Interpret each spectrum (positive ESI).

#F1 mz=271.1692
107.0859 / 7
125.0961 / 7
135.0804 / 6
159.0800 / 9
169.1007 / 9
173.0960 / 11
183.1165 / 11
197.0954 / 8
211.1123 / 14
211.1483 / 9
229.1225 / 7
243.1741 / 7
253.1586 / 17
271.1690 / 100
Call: The ion is C18H23O2+. CE 27.5.
Peaks:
- m/z 107.0859 C8H11+
- m/z 125.0961 C8H13O+
- m/z 135.0804 C9H11O+
- m/z 159.0800 C11H11O+
- m/z 169.1007 C13H13+
- m/z 173.0960 C12H13O+ (C6H10O lost)
- m/z 183.1165 C14H15+ (C4H8O2 lost)
- m/z 197.0954 C14H13O+ (C4H10O lost)
- m/z 211.1123 C15H15O+ (C3H8O lost)
- m/z 211.1483 C16H19+ (C2H4O2 lost)
- m/z 229.1225 C15H17O2+ (C3H6 lost)
- m/z 243.1741 C17H23O+ (CO lost)
- m/z 253.1586 C18H21O+ (H2O lost)
- m/z 271.1690 C18H23O2+ (precursor)

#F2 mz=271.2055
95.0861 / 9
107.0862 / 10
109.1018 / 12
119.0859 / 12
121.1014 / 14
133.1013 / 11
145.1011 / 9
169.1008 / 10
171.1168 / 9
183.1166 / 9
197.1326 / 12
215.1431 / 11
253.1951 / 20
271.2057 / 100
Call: The ion is C19H27O+. CE 27.5.
Peaks:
- m/z 95.0861 C7H11+
- m/z 107.0862 C8H11+
- m/z 109.1018 C8H13+
- m/z 119.0859 C9H11+
- m/z 121.1014 C9H13+
- m/z 133.1013 C10H13+
- m/z 145.1011 C11H13+
- m/z 169.1008 C13H13+
- m/z 171.1168 C13H15+
- m/z 183.1166 C14H15+ (C5H12O lost)
- m/z 197.1326 C15H17+ (C4H10O lost)
- m/z 215.1431 C15H19O+ (C4H8 lost)
- m/z 253.1951 C19H25+ (H2O lost)
- m/z 271.2057 C19H27O+ (precursor)

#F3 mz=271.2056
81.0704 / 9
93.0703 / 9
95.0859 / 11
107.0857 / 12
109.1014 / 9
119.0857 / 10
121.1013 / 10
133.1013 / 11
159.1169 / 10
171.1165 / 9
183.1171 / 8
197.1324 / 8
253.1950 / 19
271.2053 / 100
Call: The ion is C19H27O+. CE 27.5.
Peaks:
- m/z 81.0704 C6H9+
- m/z 93.0703 C7H9+
- m/z 95.0859 C7H11+
- m/z 107.0857 C8H11+
- m/z 109.1014 C8H13+
- m/z 119.0857 C9H11+
- m/z 121.1013 C9H13+
- m/z 133.1013 C10H13+
- m/z 159.1169 C12H15+
- m/z 171.1165 C13H15+
- m/z 183.1171 C14H15+ (C5H12O lost)
- m/z 197.1324 C15H17+ (C4H10O lost)
- m/z 253.1950 C19H25+ (H2O lost)
- m/z 271.2053 C19H27O+ (precursor)

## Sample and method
Source given for the study: Taxus wallichiana var. chinensis
MS platform: Q Exactive
Title: Reference metabolome of Taxus wallichiana var. chinensis, several tissues, redundant spectra removed
